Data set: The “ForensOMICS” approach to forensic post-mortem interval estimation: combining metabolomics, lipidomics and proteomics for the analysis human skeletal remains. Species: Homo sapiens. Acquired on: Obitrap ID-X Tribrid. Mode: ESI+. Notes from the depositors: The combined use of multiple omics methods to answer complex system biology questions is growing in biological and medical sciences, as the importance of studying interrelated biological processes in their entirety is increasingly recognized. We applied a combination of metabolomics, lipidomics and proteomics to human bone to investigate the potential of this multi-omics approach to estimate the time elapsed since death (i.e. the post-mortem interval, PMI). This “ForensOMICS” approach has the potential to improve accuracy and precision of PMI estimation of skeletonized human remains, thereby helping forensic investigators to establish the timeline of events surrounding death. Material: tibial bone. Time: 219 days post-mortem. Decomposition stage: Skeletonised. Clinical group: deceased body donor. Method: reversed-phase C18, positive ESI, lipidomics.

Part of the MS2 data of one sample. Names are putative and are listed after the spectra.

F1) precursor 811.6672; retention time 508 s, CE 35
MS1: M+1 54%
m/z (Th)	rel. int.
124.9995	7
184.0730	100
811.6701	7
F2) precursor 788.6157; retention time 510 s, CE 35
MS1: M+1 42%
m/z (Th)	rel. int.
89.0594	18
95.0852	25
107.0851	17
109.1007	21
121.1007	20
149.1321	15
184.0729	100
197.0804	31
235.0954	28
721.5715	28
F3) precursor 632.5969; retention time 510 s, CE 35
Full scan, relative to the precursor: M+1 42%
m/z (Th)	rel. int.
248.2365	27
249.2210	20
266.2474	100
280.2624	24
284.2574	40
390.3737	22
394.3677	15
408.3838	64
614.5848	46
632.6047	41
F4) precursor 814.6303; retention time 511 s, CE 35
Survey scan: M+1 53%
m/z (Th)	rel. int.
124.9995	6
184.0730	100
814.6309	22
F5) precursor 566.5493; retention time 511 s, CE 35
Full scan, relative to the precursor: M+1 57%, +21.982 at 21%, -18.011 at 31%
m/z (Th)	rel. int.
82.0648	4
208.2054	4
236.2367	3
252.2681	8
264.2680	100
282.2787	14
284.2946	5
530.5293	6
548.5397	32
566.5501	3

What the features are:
F1 (811.6672): Fragments are those of a sphingomyelin. Mass fits SM 42:3;O2, C47H91N2O6P, as [M+H]+. Only the total of carbons and double bonds is known.
Assigned peaks: 124.9995: C2H6O4P+ | 184.0730: C5H15NO4P+ | 811.6701: C47H92N2O6P+ (precursor)
F2 (788.6157): phosphatidylcholine; PC 36:1; C44H86NO8P; [M+H]+. Sum composition; the individual chains are not resolved.
Assigned peaks: 95.0852: C7H11+ | 107.0851: C8H11+ | 109.1007: C8H13+ | 121.1007: C9H13+ | 149.1321: C11H17+ | 184.0729: C5H15NO4P+ | 197.0804: C10H13O4+ | 235.0954: C13H15O4+ | 721.5715: C40H82O8P+
F3 (632.5969): Ion C41H78NO3+, likely [M+H-H2O]+ of C41H79NO4; structure open.
Assigned peaks: 248.2365: C17H30N+ | 249.2210: C17H29O+ | 266.2474: C17H32NO+ | 280.2624: C18H34NO+ | 284.2574: C17H34NO2+ | 394.3677: C25H48NO2+ | 408.3838: C26H50NO2+ | 614.5848: C41H76NO2+
F4 (814.6303): Ion C46H89NO8P+, likely [M+H]+ of C46H88NO8P; structure open. Likely class: Glycerophospholipids.
Assigned peaks: 124.9995: C2H6O4P+ | 184.0730: C5H15NO4P+ | 814.6309: C46H89NO8P+ (precursor)
F5 (566.5493): Fragments are those of a ceramide. Mass fits Cer 18:1;O2/18:0, C36H71NO3, as [M+H]+. Double-bond positions are not determined.
Assigned peaks: 252.2681: C17H34N+ | 264.2680: C18H34N+ | 282.2787: C18H36NO+ | 284.2946: C18H38NO+ | 530.5293: C36H68NO+ | 548.5397: C36H70NO2+ | 566.5501: C36H72NO3+ (precursor)
